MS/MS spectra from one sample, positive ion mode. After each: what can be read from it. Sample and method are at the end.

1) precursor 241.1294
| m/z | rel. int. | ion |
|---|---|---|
| 109.0760 | 63 | C6H9N2+ (loss of C4H8N2O3) |
| 120.9662 | 11 |  |
| 124.0869 | 17 | C6H10N3+ (loss of C4H7NO3) |
| 126.1025 | 24 | C6H12N3+ (loss of C4H5NO3) |
| 153.0659 | 15 | C7H9N2O2+ (loss of C3H8N2O) |
| 170.0923 | 53 | C7H12N3O2+ (loss of C3H5NO) |
| 197.1395 | 10 | C9H17N4O+ (loss of CO2) |
| 198.9966 | 20 |  |
| 224.1028 | 16 | C10H14N3O3+ (loss of NH3) |
| 241.1293 | 100 | precursor |
What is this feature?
C10H16N4O3, [M+H]+: Anserine or an isomer (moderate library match). Cn1cncc1CC(NC(=O)CCN)C(=O)O. Observed at 0.3 min.

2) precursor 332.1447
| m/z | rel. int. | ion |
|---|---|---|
| 97.0760 | 44 | C5H9N2+ |
| 109.0760 | 48 | C6H9N2+ |
| 124.0869 | 34 | C6H10N3+ |
| 126.1025 | 22 | C6H12N3+ |
| 150.1026 | 23 | C8H12N3+ (loss of C5H10O7) |
| 152.0221 | 31 | C6H4N2O3+• |
| 194.0924 | 69 | C9H12N3O2+ (loss of C4H10O5) |
| 204.1131 | 32 | C11H14N3O+ (loss of C2H8O6) |
| 270.1446 | 30 | C12H20N3O4+ (loss of CH2O3) |
| 332.1448 | 100 | precursor |
Identity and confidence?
Ion C13H22N3O7+, likely [M+H]+ of C13H21N3O7; structure open. Confidence 0.99. Observed at 0.3 min.

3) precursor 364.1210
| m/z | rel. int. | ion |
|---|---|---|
| 124.0368 | 11 | C4H7NNaO2+ |
| 143.0314 | 100 | C4H8NaO4+ |
| 244.0789 | 39 | C8H15NNaO6+ (loss of C4H8O4) |
| 245.0741 | 14 |  |
| 364.1213 | 78 | precursor |
What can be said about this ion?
Ion C12H23NNaO10+, likely [M+Na]+ of C12H23NO10; structure open. Confidence 0.99. Observed at 0.3 min.

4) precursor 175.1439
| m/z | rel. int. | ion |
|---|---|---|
| 60.0560 | 9 |  |
| 61.0400 | 5 |  |
| 70.0654 | 13 | C4H8N+ (loss of C4H11NO2) |
| 84.0808 | 100 | C5H10N+ (loss of C3H9NO2) |
| 116.0705 | 9 |  |
| 130.0863 | 73 | C6H12NO2+ (loss of C2H7N) |
| 130.0970 | 10 |  |
| 130.1225 | 15 | C7H16NO+ (loss of CH3NO) |
| 175.1439 | 36 | precursor |
What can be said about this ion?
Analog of N-Methyllysine (CNCCCCC(N)C(=O)O); mass difference +14.0157, +CH2. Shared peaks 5, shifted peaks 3. Ion C8H19N2O2+, neutral C8H18N2O2. Probably one more CH2 (methylated form or homolog); the site is not known. Treat the relationship as a lead only. Observed at 0.3 min.

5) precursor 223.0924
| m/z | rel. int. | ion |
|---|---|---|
| 60.0448 | 16 | C2H6NO+ (loss of C5H9NO5) |
| 61.0400 | 100 |  |
| 85.0285 | 15 | C4H5O2+ (loss of C3H10N2O4) |
| 97.0284 | 18 | C5H5O2+ (loss of C2H10N2O4) |
| 127.0390 | 4 | C6H7O3+ (loss of CH8N2O3) |
| 144.0655 | 16 | C6H10NO3+ (loss of CH5NO3) |
| 206.1024 | 5 |  |
What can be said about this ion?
Ion C7H15N2O6+, likely [M+H]+ of C7H14N2O6; structure open. Likely class: Organooxygen compounds. Confidence 1.00. Observed at 0.3 min.
Chance of each structure for C7H14N2O6 [M+H]+: NC(=O)NC1OC(CO)C(O)C(O)C1O 50%; NC(=O)NC1OC(C(O)CO)C(O)C1O (in silico) 4%; none of these 46%

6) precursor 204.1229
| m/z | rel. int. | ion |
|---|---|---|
| 60.0812 | 16 | C3H10N+ (loss of C6H8O4) |
| 85.0284 | 100 | C4H5O2+ (loss of C5H13NO2) |
| 100.0756 | 31 | C5H10NO+ (loss of C4H8O3) |
| 145.0495 | 13 | C6H9O4+ (loss of C3H9N) |
| 204.1224 | 29 | precursor |
Identity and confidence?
Composition C9H18NO4+; not identified further. Confidence 1.00. Observed at 0.3 min.

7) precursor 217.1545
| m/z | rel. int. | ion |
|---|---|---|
| 70.0654 | 20 | C4H8N+ (loss of C6H13NO3) |
| 72.0810 | 8 | C4H10N+ (loss of C6H11NO3) |
| 76.0759 | 100 | C3H10NO+ (loss of C7H11NO2) |
| 84.0808 | 18 | C5H10N+ (loss of C5H11NO3) |
| 85.0285 | 39 | C4H5O2+ (loss of C6H16N2O) |
| 112.0756 | 22 | C6H10NO+ (loss of C4H11NO2) |
| 114.0549 | 9 | C5H8NO2+ (loss of C5H13NO) |
| 115.0865 | 8 | C5H11N2O+ (loss of C5H10O2) |
| 158.0812 | 12 | C7H12NO3+ (loss of C3H9N) |
| 217.1554 | 32 | precursor |
What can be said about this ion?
Composition C10H21N2O3+; not identified further. Confidence 0.90. Observed at 0.4 min.

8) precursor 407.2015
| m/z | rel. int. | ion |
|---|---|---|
| 86.0965 | 19 | C5H12N+ |
| 132.0655 | 43 | C5H10NO3+ |
| 164.1070 | 32 | C10H14NO+ |
| 183.1128 | 14 | C9H15N2O2+ |
| 212.1281 | 16 | C11H18NO3+ (loss of C6H13NO6) |
| 230.1386 | 87 | C11H20NO4+ (loss of C6H11NO5) |
| 245.1494 | 20 | C11H21N2O4+ (loss of C6H10O5) |
| 323.1597 | 100 | C16H23N2O5+ (loss of CH8O4) |
| 371.1813 | 90 | C17H27N2O7+ (loss of 2 H2O) |
| 389.1924 | 21 | C17H29N2O8+ (loss of H2O) |
Annotation?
Ion C17H31N2O9+, likely [M+H]+ of C17H30N2O9; structure open. Likely class: Carboxylic acids and derivatives. Confidence 0.97. Observed at 0.4 min.

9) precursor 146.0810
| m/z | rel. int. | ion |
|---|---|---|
| 61.0110 | 11 |  |
| 86.0601 | 100 | C4H8NO+ (piece *CCNC(C)=O) |
| 87.0440 | 11 | C4H7O2+ (piece *CCCC(=O)O) |
| 104.0705 | 11 | C4H10NO2+ (loss of C2H2O) |
| 119.0161 | 6 |  |
Identity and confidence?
Neutral formula C6H11NO3 ([M+H]+); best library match 4-acetamidobutanoate, SMILES CC(=O)NCCCC(=O)O. No standard was run, so an isomer is possible. Observed at 0.4 min.

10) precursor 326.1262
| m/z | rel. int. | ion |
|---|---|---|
| 61.0110 | 6 | C2H5S+ |
| 87.0440 | 7 | C4H7O2+ |
| 119.0161 | 18 | C4H7O2S+ |
| 147.0473 | 100 | C6H11O2S+ (loss of C6H13NO5) |
| 242.0844 | 8 | C11H16NO3S+ (loss of CH8O4) |
| 290.1048 | 7 | C12H20NO5S+ (loss of 2 H2O) |
| 308.1153 | 28 | C12H22NO6S+ (loss of H2O) |
| 326.1262 | 7 | precursor |
What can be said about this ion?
Ion C12H24NO7S+, likely [M+H]+ of C12H23NO7S; structure open. Confidence 0.86. Observed at 0.4 min.

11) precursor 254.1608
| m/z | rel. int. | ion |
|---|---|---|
| 142.0862 | 7 | C7H12NO2+ (loss of C4H8N4) |
| 150.1025 | 7 | C8H12N3+ (loss of C3H8N2O2) |
| 167.1179 | 8 | C9H15N2O+ (loss of C2H5N3O) |
| 194.1288 | 13 | C10H16N3O+ (loss of CH4N2O) |
| 195.1127 | 100 | C10H15N2O2+ (loss of CH5N3) |
| 196.1163 | 5 |  |
| 237.1347 | 5 | C11H17N4O2+ (loss of NH3) |
| 254.1613 | 76 | precursor |
Best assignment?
Composition C11H20N5O2+; not identified further. Likely class: Carboxylic acids and derivatives. Confidence 1.00. Observed at 0.4 min.

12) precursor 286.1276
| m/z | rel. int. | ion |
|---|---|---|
| 60.0812 | 10 | C3H10N+ |
| 85.0284 | 100 | C4H5O2+ |
| 100.0756 | 15 |  |
| 125.0232 | 49 | C6H5O3+ (loss of C7H15NO3) |
| 144.1018 | 5 | C7H14NO2+ (loss of C6H6O4) |
| 153.0406 | 13 |  |
| 169.1335 | 16 |  |
| 209.0444 | 58 | C10H9O5+ (loss of C3H11NO) |
| 227.0549 | 27 | C10H11O6+ (loss of C3H9N) |
| 286.1278 | 46 | precursor |
Best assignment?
Level 3: related to CAR 6:1;O2, with -H4 (-4.0313 Da). 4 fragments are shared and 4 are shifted. That gives C13H19NO6 ([M+H]+). The link is tentative. Observed at 0.4 min.

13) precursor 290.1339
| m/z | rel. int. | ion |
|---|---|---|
| 70.0290 | 28 | C3H4NO+ |
| 72.0810 | 100 | C4H10N+ |
| 87.0440 | 61 | C4H7O2+ |
| 118.0861 | 64 | C5H12NO2+ (loss of C6H8N2O4) |
| 127.0501 | 34 | C5H7N2O2+ (loss of C6H13NO4) |
| 129.1021 | 40 | C6H13N2O+ (loss of C5H7NO5) |
| 145.0606 | 46 | C5H9N2O3+ (loss of C6H11NO3) |
| 173.0556 | 38 | C6H9N2O4+ (loss of C5H11NO2) |
| 175.1075 | 22 | C7H15N2O3+ (loss of C4H5NO3) |
| 226.1186 | 52 | C10H16N3O3+ (loss of CH2O2 + H2O) |
Best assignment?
Ion C11H20N3O6+, likely [M+H]+ of C11H19N3O6; structure open. Confidence 0.97. Observed at 0.4 min.
Chance of each structure for C11H19N3O6 [M+H]+: Asp-Gly-Val, CC(C)C(NC(=O)CNC(=O)C(N)CC(=O)O)C(=O)O 8%; CC(C)C(NC(=O)CNC(=O)CC(N)C(=O)O)C(=O)O (in silico) 3%; none of these 89%

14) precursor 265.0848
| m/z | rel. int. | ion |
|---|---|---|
| 70.0290 | 73 | C3H4NO+ (loss of C6H13NO4S) |
| 88.0393 | 24 | C3H6NO2+ (loss of C6H11NO3S) |
| 104.0527 | 83 | C4H10NS+ (loss of C5H7NO5) |
| 130.0499 | 31 | C5H8NO3+ (loss of C4H9NO2S) |
| 133.0317 | 57 | C5H9O2S+ (loss of C4H8N2O3) |
| 150.0582 | 93 | C5H12NO2S+ (loss of C4H5NO3) |
| 163.0026 | 28 |  |
| 171.0763 | 100 | C7H11N2O3+ (loss of C2H6O2S) |
| 205.0951 | 29 |  |
| 219.0796 | 30 | C8H15N2O3S+ (loss of CH2O2) |
Which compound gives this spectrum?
Ion C9H17N2O5S+, likely [M+H]+ of C9H16N2O5S; structure open. Confidence 1.00. Observed at 0.4 min.
Chance of each structure for C9H16N2O5S [M+H]+: CSCCC(NC(=O)CC(N)C(=O)O)C(=O)O 15%; none of these 85%

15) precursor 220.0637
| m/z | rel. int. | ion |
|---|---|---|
| 84.0444 | 27 | C4H6NO+ (loss of C4H8O3S) |
| 85.0284 | 12 | C4H5O2+ (loss of C4H9NO2S) |
| 88.0393 | 100 | C3H6NO2+ (loss of C5H8O2S) |
| 112.0392 | 9 | C5H6NO2+ (loss of C3H8O2S) |
| 130.0498 | 78 | C5H8NO3+ (loss of C3H6OS) |
| 144.1019 | 16 | C7H14NO2+ (loss of CO2S) |
| 157.0761 | 8 |  |
| 158.0600 | 10 |  |
| 175.0865 | 19 |  |
| 203.0814 | 7 |  |
What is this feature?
Ion C8H14NO4S+, likely [M+H]+ of C8H13NO4S; structure open. Likely class: Carboxylic acids and derivatives. Confidence 0.97. Observed at 0.5 min.
Chance of each structure for C8H13NO4S [M+H]+: N-acetyl-S-(1Z)-propenyl-cysteine-sulfoxide, CC=CS(=O)CC(NC(C)=O)C(=O)O 19%; none of these 81%

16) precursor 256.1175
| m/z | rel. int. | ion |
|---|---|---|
| 60.0812 | 6 | C3H10N+ (loss of C9H8O5) |
| 85.0284 | 100 | C4H5O2+ (loss of C8H13NO3) |
| 197.0444 | 12 | C9H9O5+ (loss of C3H9N) |
| 256.1176 | 30 | precursor |
Identity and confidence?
Composition C12H18NO5+; not identified further. Confidence 0.99. Observed at 0.5 min.

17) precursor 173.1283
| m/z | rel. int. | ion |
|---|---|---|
| 72.0810 | 18 | C4H10N+ (loss of C4H7NO2) |
| 86.0965 | 26 | C5H12N+ (loss of C3H5NO2) |
| 100.0757 | 26 | C5H10NO+ (loss of C3H7NO) |
| 114.0913 | 100 | C6H12NO+ (loss of C2H5NO) |
| 116.0705 | 14 | C5H10NO2+ (loss of C3H7N) |
| 131.1179 | 48 | C6H15N2O+ (loss of C2H2O) |
| 154.0862 | 10 |  |
| 156.1020 | 15 | C8H14NO2+ (loss of NH3) |
| 156.1382 | 10 |  |
| 173.1283 | 14 | precursor |
Annotation?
Composition C8H17N2O2+; not identified further. Confidence 1.00. Observed at 0.5 min.

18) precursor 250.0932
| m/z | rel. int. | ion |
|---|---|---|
| 72.0810 | 5 |  |
| 136.0618 | 100 | C5H6N5+ (loss of C5H6O3) |
| 137.0458 | 84 | C5H5N4O+ (loss of C5H7NO2) |
| 250.0932 | 14 | precursor |
Best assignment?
Ion C10H12N5O3+, likely [M+H]+ of C10H11N5O3; structure open. Confidence 0.87. Observed at 0.5 min.
Chance of each structure for C10H11N5O3 [M+H]+: Nc1ncnc2c1ncn2C1OC(CO)C2OC21 11%; Nc1ncnc2c1ncn2C1C=C(O)C(CO)O1 (in silico) 7%; Nc1ncnc2c1ncn2C1OC(CO)=CC1O 6%; 2-(6-aminopurin-9-yl)-5-methylideneoxolane-3,4-diol, C=C1OC(n2cnc3c(N)ncnc32)C(O)C1O 3%; none of these 73%

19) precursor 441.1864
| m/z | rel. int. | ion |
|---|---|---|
| 120.0807 | 37 | C8H10N+ |
| 132.0655 | 57 | C5H10NO3+ |
| 198.0912 | 28 | C13H12NO+ |
| 246.1123 | 13 | C14H16NO3+ (loss of C6H13NO6) |
| 264.1227 | 59 | C14H18NO4+ (loss of C6H11NO5) |
| 279.1333 | 25 | C14H19N2O4+ (loss of C6H10O5) |
| 357.1447 | 91 | C19H21N2O5+ (loss of CH8O4) |
| 405.1656 | 100 | C20H25N2O7+ (loss of 2 H2O) |
| 406.1689 | 14 |  |
| 423.1760 | 21 | C20H27N2O8+ (loss of H2O) |
Which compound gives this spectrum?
Ion C20H29N2O9+, likely [M+H]+ of C20H28N2O9; structure open. Likely class: Carboxylic acids and derivatives. Confidence 0.99. Observed at 0.5 min.
Chance of each structure for C20H28N2O9 [M+H]+: O=C(CNC(Cc1ccccc1)C(=O)N1CC(O)CC1C(=O)O)C(O)C(O)C(O)CO (in silico) 19%; none of these 81%

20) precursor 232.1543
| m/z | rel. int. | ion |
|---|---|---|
| 60.0812 | 10 | C3H10N+ (loss of C8H12O4) |
| 85.0285 | 100 | C4H5O2+ (loss of C7H17NO2) |
| 173.0809 | 18 | C8H13O4+ (loss of C3H9N) |
| 232.1544 | 34 | precursor |
What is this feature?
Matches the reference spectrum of CAR 4:0: C11H22NO4, ion [M]+. Branching and the place of the chain on the backbone are not determined. Observed at 0.5 min.

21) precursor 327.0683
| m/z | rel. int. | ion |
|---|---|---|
| 120.0809 | 6 |  |
| 151.0367 | 100 | C6H8NaO3+ (loss of C6H8O6) |
| 166.0862 | 4 |  |
| 194.0673 | 7 |  |
| 194.1037 | 12 |  |
| 199.0214 | 9 | C6H8NaO6+ (loss of C6H8O3) |
| 264.1227 | 5 |  |
| 292.1176 | 8 |  |
| 310.1279 | 10 |  |
| 327.0685 | 19 | precursor |
What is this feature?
Ion C12H16NaO9+, likely [M+Na]+ of C12H16O9; structure open. Confidence 0.95. Observed at 0.6 min.
Chance of each structure for C12H16O9 [M+Na]+: CC1=C(OC2OC(C(=O)O)C(O)C(O)C2O)C(=O)C(C)O1 (in silico) 11%; none of these 89%

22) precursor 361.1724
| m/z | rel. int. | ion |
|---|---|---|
| 70.0291 | 76 | C3H4NO+ |
| 86.0965 | 100 | C5H12N+ |
| 114.0663 | 45 | C4H8N3O+ |
| 115.0502 | 71 | C4H7N2O2+ |
| 157.0610 | 65 | C6H9N2O3+ |
| 185.0559 | 95 | C7H9N2O4+ (loss of C7H16N2O3) |
| 212.0667 | 44 | C8H10N3O4+ (loss of C6H15NO3) |
| 230.0773 | 100 | C8H12N3O5+ (loss of C6H13NO2) |
| 280.1284 | 41 | C13H18N3O4+ (loss of CH7NO3) |
| 298.1393 | 48 | C13H20N3O5+ (loss of CH5NO2) |
Best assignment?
Ion C14H25N4O7+, likely [M+H]+ of C14H24N4O7; structure open. Confidence 0.96. Observed at 0.6 min.

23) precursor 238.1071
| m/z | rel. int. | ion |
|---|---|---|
| 109.0285 | 6 |  |
| 109.0649 | 12 |  |
| 130.0498 | 8 |  |
| 137.0597 | 7 |  |
| 146.0602 | 7 |  |
| 146.0965 | 57 | C10H12N+ (loss of C2H4O4) |
| 176.0706 | 9 |  |
| 192.0659 | 7 | C10H10NO3+ (loss of C2H6O) |
| 192.1019 | 100 | C11H14NO2+ (loss of CH2O2) |
| 238.1071 | 11 | precursor |
Which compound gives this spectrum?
C12H15NO4, [M+H]+: CC(NC(Cc1ccccc1)C(=O)O)C(=O)O or an isomer (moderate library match). Observed at 0.6 min.

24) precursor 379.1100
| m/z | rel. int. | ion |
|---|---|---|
| 85.0286 | 4 | C4H5O2+ |
| 114.0662 | 5 |  |
| 143.0316 | 10 | C4H8NaO4+ |
| 217.0583 | 4 | C9H10N2NaO3+ (loss of C6H10O5) |
| 259.0687 | 100 | C11H12N2NaO4+ (loss of C4H8O4) |
| 260.0717 | 6 |  |
| 343.0910 | 4 |  |
| 379.1114 | 30 | precursor |
Best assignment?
Ion C15H20N2NaO8+, likely [M+Na]+ of C15H20N2O8; structure open. Confidence 1.00. Observed at 0.6 min.

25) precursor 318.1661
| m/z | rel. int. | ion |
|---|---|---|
| 69.0702 | 12 | C5H9+ |
| 85.0285 | 12 | C4H5O2+ |
| 86.0965 | 67 | C5H12N+ |
| 97.0649 | 9 | C6H9O+ |
| 115.0754 | 20 | C6H11O2+ |
| 155.1178 | 10 | C8H15N2O+ (loss of C5H9NO5) |
| 157.0861 | 8 | C8H13O3+ (loss of C5H11N3O3) |
| 190.0975 | 12 | C10H12N3O+ (loss of C3H12O5) |
| 201.1234 | 100 | C9H17N2O3+ (loss of C4H7NO3) |
| 229.1184 | 11 | C10H17N2O4+ (loss of C3H7NO2) |
Annotation?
Ion C13H24N3O6+, likely [M+H]+ of C13H23N3O6; structure open. Confidence 0.97. Observed at 0.6 min.

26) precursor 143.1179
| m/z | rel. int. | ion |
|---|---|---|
| 85.0285 | 5 |  |
| 96.0808 | 6 | C6H10N+ (loss of CH5NO) |
| 98.0601 | 24 | C5H8NO+ (loss of C2H7N) |
| 98.0965 | 19 | C6H12N+ (loss of CH3NO) |
| 126.0914 | 100 | C7H12NO+ (loss of NH3) |
| 127.0948 | 4 |  |
| 143.1178 | 8 | precursor |
What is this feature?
Composition C7H15N2O+; not identified further. Confidence 0.98. Observed at 0.6 min.

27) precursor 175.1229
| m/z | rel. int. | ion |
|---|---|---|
| 84.0809 | 19 | C5H10N+ (loss of C6H5N) |
| 89.9637 | 11 |  |
| 94.0652 | 8 | C6H8N+ (loss of C5H7N) |
| 114.0550 | 6 |  |
| 130.0652 | 14 | C9H8N+ (loss of C2H7N) |
| 130.0863 | 15 |  |
| 148.1120 | 49 | C10H14N+ (loss of HCN) |
| 156.0114 | 14 |  |
| 158.0965 | 13 | C11H12N+ (loss of NH3) |
| 175.1231 | 100 | precursor |
Best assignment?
Composition C11H15N2+; not identified further. May be an in-source fragment. Confidence 1.00. Observed at 0.6 min.

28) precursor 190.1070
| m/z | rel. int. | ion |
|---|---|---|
| 55.0183 | 18 | C3H3O+ (loss of C5H13NO3) |
| 61.0401 | 13 |  |
| 69.0702 | 80 | C5H9+ (loss of C3H7NO4) |
| 76.0218 | 50 |  |
| 76.0395 | 100 | C2H6NO2+ (loss of C6H10O2) |
| 84.0809 | 14 | C5H10N+ (loss of C3H6O4) |
| 97.0648 | 51 | C6H9O+ (loss of C2H7NO3) |
| 101.0234 | 32 | C4H5O3+ (loss of C4H11NO) |
| 147.0250 | 17 |  |
| 172.0969 | 21 | C8H14NO3+ (loss of H2O) |
Best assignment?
Composition C8H16NO4+; not identified further. Confidence 1.00. Observed at 0.7 min.

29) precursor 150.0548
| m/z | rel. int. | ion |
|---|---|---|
| 86.0601 | 18 |  |
| 98.0236 | 11 | C4H4NO2+ (loss of C4H4) |
| 132.0443 | 100 | C8H6NO+ (loss of H2O) |
| 133.0478 | 5 |  |
| 150.0550 | 17 | precursor |
Which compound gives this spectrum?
Composition C8H8NO2+; not identified further. Confidence 1.00. Observed at 0.7 min.

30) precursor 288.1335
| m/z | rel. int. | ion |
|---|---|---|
| 85.0285 | 21 | C4H5O2+ |
| 96.0682 | 7 |  |
| 99.0804 | 8 | C6H11O+ (loss of C9H7N3O2) |
| 109.0760 | 79 | C6H9N2+ (loss of C9H9NO3) |
| 126.1025 | 21 | C6H12N3+ (loss of C9H6O3) |
| 127.0753 | 11 | C7H11O2+ (loss of C8H7N3O) |
| 153.0658 | 14 | C7H9N2O2+ (loss of C8H9NO) |
| 170.0923 | 23 | C7H12N3O2+ (loss of C8H6O) |
| 244.1441 | 12 | C14H18N3O+ (loss of CO2) |
| 288.1336 | 100 | precursor |
Which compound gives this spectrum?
Precursor ion composition C15H18N3O3+; no structure assigned. Observed at 0.7 min.

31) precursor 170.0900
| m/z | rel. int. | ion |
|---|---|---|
| 95.0127 | 17 | C5H3O2+ (loss of C2H9N3) |
| 96.0681 | 52 |  |
| 97.0760 | 17 | C5H9N2+ (loss of C2H3NO2) |
| 100.0756 | 15 | C5H10NO+ (loss of C2H2N2O) |
| 109.0760 | 72 | C6H9N2+ (loss of CH3NO2) |
| 124.0757 | 15 |  |
| 124.0869 | 24 | C6H10N3+ (loss of CH2O2) |
| 126.1024 | 32 | C6H12N3+ (loss of CO2) |
| 152.0705 | 18 |  |
| 170.0926 | 100 | precursor |
Which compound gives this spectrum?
Ion C7H12N3O2+, likely [M+H]+ of C7H11N3O2; structure open. Confidence 0.91. Observed at 0.7 min.
Chance of each structure for C7H11N3O2 [M+H]+: 1-Methyl-L-histidine, Cn1cnc(CC(N)C(=O)O)c1 9%; 3-methylhistidine, Cn1cncc1CC(N)C(=O)O 3%; none of these 88%

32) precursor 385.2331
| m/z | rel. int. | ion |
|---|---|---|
| 100.0756 | 100 | C5H10NO+ |
| 112.0503 | 4 |  |
| 114.0661 | 6 |  |
| 132.0444 | 14 | C8H6NO+ |
| 146.0599 | 9 | C9H8NO+ |
| 148.1123 | 5 | C10H14N+ |
| 169.1335 | 70 | C9H17N2O+ |
| 192.0652 | 13 | C10H10NO3+ (loss of C9H23NO3) |
| 385.2332 | 48 | precursor |
What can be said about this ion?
Formula only (level 4): C19H32N2O6, [M+H]+. Observed at 0.8 min.

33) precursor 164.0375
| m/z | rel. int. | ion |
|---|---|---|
| 69.0338 | 18 | C4H5O+ (loss of CH5NO2S) |
| 76.0218 | 51 | C2H6NS+ (loss of C3H4O3) |
| 84.9598 | 17 |  |
| 85.0285 | 29 | C4H5O2+ (loss of CH5NOS) |
| 100.0757 | 16 | C5H10NO+ (loss of O2S) |
| 105.0005 | 18 | C3H5O2S+ (loss of C2H5NO) |
| 118.0320 | 9 | C4H8NOS+ (loss of CH2O2) |
| 122.0270 | 100 | C3H8NO2S+ (loss of C2H2O) |
| 141.0251 | 11 |  |
| 147.0467 | 8 |  |
What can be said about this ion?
Composition C5H10NO3S+; not identified further. Confidence 1.00. Observed at 0.8 min.

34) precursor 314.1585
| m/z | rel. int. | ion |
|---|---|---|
| 60.0812 | 10 | C3H10N+ |
| 79.0544 | 7 | C6H7+ |
| 85.0285 | 100 | C4H5O2+ |
| 107.0492 | 12 | C7H7O+ |
| 135.0440 | 13 | C8H7O2+ (loss of C7H17NO4) |
| 153.0547 | 8 | C8H9O3+ (loss of C7H15NO3) |
| 154.0862 | 9 | C8H12NO2+ (loss of C7H12O4) |
| 209.0810 | 15 | C11H13O4+ (loss of C4H11NO2) |
| 255.0859 | 8 | C12H15O6+ (loss of C3H9N) |
| 314.1594 | 46 | precursor |
Best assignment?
Composition C15H24NO6+; not identified further. Likely class: Fatty Acyls. Confidence 1.00. Observed at 1.0 min.

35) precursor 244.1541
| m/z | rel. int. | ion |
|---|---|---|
| 60.0812 | 5 | C3H10N+ (loss of C9H12O4) |
| 83.0493 | 13 | C5H7O+ (loss of C7H15NO3) |
| 84.0809 | 8 | C5H10N+ (loss of C7H12O4) |
| 85.0285 | 100 | C4H5O2+ (loss of C8H17NO2) |
| 98.0964 | 5 | C6H12N+ (loss of C6H10O4) |
| 101.0598 | 5 | C5H9O2+ (loss of C7H13NO2) |
| 185.0808 | 24 | C9H13O4+ (loss of C3H9N) |
| 244.1541 | 23 | precursor |
Annotation?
Composition C12H22NO4+; not identified further. Likely class: Fatty Acyls. Confidence 1.00. Observed at 1.0 min.

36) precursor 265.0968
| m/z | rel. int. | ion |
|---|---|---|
| 120.0445 | 31 | C7H6NO+ (loss of C9H7NO) |
| 132.0444 | 100 | C8H6NO+ (loss of C8H7NO) |
| 133.0533 | 8 |  |
| 134.0602 | 18 | C8H8NO+ (loss of C8H5NO) |
| 162.0550 | 32 | C9H8NO2+ (loss of C7H5N) |
| 163.0028 | 21 |  |
| 188.0708 | 11 | C11H10NO2+ (loss of C5H3N) |
| 190.0499 | 8 |  |
| 247.0865 | 74 | C16H11N2O+ (loss of H2O) |
| 265.0966 | 23 | precursor |
What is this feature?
Ion C16H13N2O2+, likely [M+H]+ of C16H12N2O2; structure open. Confidence 0.97. Observed at 1.0 min.
Chance of each structure for C16H12N2O2 [M+H]+: 2-(3-oxo-1,2-dihydroindol-2-yl)-1,2-dihydroindol-3-one, O=C1c2ccccc2NC1C1Nc2ccccc2C1=O 11%; 1-(3-oxo-1,2-dihydroindol-2-yl)-2H-indol-3-one, O=C1CN(C2Nc3ccccc3C2=O)c2ccccc21 3%; none of these 86%

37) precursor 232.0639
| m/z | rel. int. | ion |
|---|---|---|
| 61.0401 | 26 |  |
| 72.0811 | 100 | C4H10N+ (loss of C5H4O4S) |
| 85.0285 | 32 | C4H5O2+ (loss of C5H9NO2S) |
| 134.0600 | 20 | C8H8NO+ (loss of CH6O3S) |
| 144.0478 | 61 | C6H10NOS+ (loss of C3H4O3) |
| 151.0752 | 12 | C9H11O2+ (loss of H3NO2S) |
| 155.0704 | 11 | C8H11O3+ (loss of CH3NOS) |
| 162.0584 | 26 | C6H12NO2S+ (loss of C3H2O2) |
| 168.0477 | 15 | C8H10NOS+ (loss of CH2O2 + H2O) |
| 173.0809 | 10 | C8H13O4+ (loss of CHNS) |
Annotation?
Composition C9H14NO4S+; not identified further. Confidence 0.93. Observed at 1.0 min.
Chance of each structure for C9H15NO5S [M+H-H2O]+: CC(=O)NC(CSCC(C)C(=O)O)C(=O)O 7%; CC(=O)NC(CSCCCC(=O)O)C(=O)O (in silico) 3%; none of these 90%

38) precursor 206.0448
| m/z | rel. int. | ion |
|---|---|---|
| 84.9598 | 12 |  |
| 135.0076 | 6 |  |
| 144.0809 | 7 |  |
| 146.0601 | 43 |  |
| 147.0636 | 7 |  |
| 163.0027 | 14 |  |
| 178.0500 | 100 | C9H8NO3+ (loss of CO) |
| 188.0707 | 53 |  |
| 189.0742 | 10 |  |
| 206.0449 | 90 | precursor |
Best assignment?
Ion C10H8NO4+, likely [M+H]+ of C10H7NO4; structure open. Confidence 0.97. Observed at 1.1 min.
Chance of each structure for C10H7NO4 [M+H]+: xanthurenic acid, O=C(O)c1cc(O)c2cccc(O)c2n1 22%; 6-hydroxykynurenic acid, O=C(O)c1cc(=O)c2cc(O)ccc2[nH]1 4%; none of these 74%

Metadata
Organism: Homo sapiens
Mass spectrometer: Q Exactive
Study design: Urine metabolomics of children and adolescents comparing healthy participants with those with type 1 diabetes. Untargeted LC-MS/MS profiling of urine samples, with solvent blanks, washes and standard mixes as controls.
Preparation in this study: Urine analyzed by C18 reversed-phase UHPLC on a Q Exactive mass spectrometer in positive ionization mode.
Method: C18 RP-UHPLC positive mode, Q Exactive
Clinical group: type 1 diabetes
Material: urine
Project: SEED Grants - - Urine
MassIVE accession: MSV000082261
